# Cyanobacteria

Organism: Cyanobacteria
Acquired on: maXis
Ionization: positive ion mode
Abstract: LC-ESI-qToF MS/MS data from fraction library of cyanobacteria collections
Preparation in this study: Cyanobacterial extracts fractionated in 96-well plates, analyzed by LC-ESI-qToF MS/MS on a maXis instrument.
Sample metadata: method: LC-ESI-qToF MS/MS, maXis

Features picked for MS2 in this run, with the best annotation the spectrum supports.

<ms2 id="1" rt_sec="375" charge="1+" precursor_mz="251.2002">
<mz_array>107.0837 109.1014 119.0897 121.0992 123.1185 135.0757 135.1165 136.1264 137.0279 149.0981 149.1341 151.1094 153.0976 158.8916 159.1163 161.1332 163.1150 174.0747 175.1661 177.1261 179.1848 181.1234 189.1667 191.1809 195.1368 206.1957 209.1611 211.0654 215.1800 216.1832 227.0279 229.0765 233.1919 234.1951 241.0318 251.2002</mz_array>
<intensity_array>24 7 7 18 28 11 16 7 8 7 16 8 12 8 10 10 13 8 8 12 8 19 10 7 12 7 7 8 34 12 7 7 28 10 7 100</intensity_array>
<ann>"C8H11+ (loss of C8H16O2)" "C8H13+ (loss of C8H14O2)" "" "" "C9H15+ (loss of C7H12O2)" "" "C10H15+ (loss of C6H12O2)" "" "" "" "C11H17+ (loss of C5H10O2)" "" "" "" "" "C12H17+ (loss of C4H10O2)" "" "" "" "C12H17O+ (loss of C4H10O)" "" "C11H17O2+ (loss of C5H10)" "" "C14H23+ (loss of C2H4O2)" "C12H19O2+ (loss of C4H8)" "" "" "" "C16H23+ (loss of 2 H2O)" "" "" "" "C16H25O+ (loss of H2O)" "" "" "C16H27O2+ (precursor)"</ann>
</ms2>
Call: Composition C16H27O2+; not identified further.

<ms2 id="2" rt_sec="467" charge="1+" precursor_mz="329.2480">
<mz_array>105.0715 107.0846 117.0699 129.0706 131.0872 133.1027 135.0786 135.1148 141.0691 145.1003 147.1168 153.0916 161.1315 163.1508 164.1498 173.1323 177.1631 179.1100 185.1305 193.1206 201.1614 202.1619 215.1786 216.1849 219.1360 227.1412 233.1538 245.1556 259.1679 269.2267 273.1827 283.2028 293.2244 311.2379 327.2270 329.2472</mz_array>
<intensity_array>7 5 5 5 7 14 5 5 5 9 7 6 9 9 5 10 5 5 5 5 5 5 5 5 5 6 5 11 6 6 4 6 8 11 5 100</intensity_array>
<ann>"C8H9+" "C8H11+" "C9H9+" "C10H9+" "C10H11+ (loss of C12H22O2)" "C10H13+ (loss of C12H20O2)" "C9H11O+ (loss of C13H22O)" "" "C11H9+ (loss of C11H24O2)" "C11H13+ (loss of C11H20O2)" "C11H15+ (loss of C11H18O2)" "C9H13O2+ (loss of C13H20)" "C12H17+ (loss of C10H16O2)" "" "" "C13H17+ (loss of C9H16O2)" "C13H21+ (loss of C9H12O2)" "" "C14H17+ (loss of C8H16O2)" "C12H17O2+ (loss of C10H16)" "C15H21+ (loss of C7H12O2)" "" "C16H23+ (loss of C6H10O2)" "" "C14H19O2+ (loss of C8H14)" "C16H19O+ (loss of C6H14O)" "C15H21O2+ (loss of C7H12)" "C16H21O2+ (loss of C6H12)" "C17H23O2+ (loss of C5H10)" "C20H29+ (loss of C2H4O2)" "C18H25O2+ (loss of C4H8)" "C20H27O+ (loss of C2H6O)" "C22H29+ (loss of 2 H2O)" "C22H31O+ (loss of H2O)" "" "C22H33O2+ (precursor)"</ann>
</ms2>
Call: Composition C22H33O2+; not identified further.

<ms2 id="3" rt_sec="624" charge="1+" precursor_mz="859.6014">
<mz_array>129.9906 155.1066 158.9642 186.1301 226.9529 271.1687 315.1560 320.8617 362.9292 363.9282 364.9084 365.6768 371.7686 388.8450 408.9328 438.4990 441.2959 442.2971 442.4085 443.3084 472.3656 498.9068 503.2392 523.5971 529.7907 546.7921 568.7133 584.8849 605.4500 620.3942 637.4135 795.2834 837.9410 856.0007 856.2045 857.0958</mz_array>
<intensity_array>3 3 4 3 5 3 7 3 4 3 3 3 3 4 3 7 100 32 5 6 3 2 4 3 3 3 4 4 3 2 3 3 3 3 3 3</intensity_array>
<ann>"" "" "" "" "" "" "" "" "" "" "" "" "" "" "" "" "" "" "" "C26H44NaO4+" "" "" "" "" "" "" "" "" "" "" "" "" "" "" "" ""</ann>
</ms2>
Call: Composition C52H84NaO8+; not identified further. Class: Benzene and substituted derivatives.

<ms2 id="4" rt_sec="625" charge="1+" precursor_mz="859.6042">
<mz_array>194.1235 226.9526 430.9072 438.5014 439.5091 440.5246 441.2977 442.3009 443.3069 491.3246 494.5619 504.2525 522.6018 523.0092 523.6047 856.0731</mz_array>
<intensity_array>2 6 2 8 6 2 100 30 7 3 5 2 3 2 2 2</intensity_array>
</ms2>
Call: Composition C52H84NaO8+; not identified further. Class: Benzene and substituted derivatives.
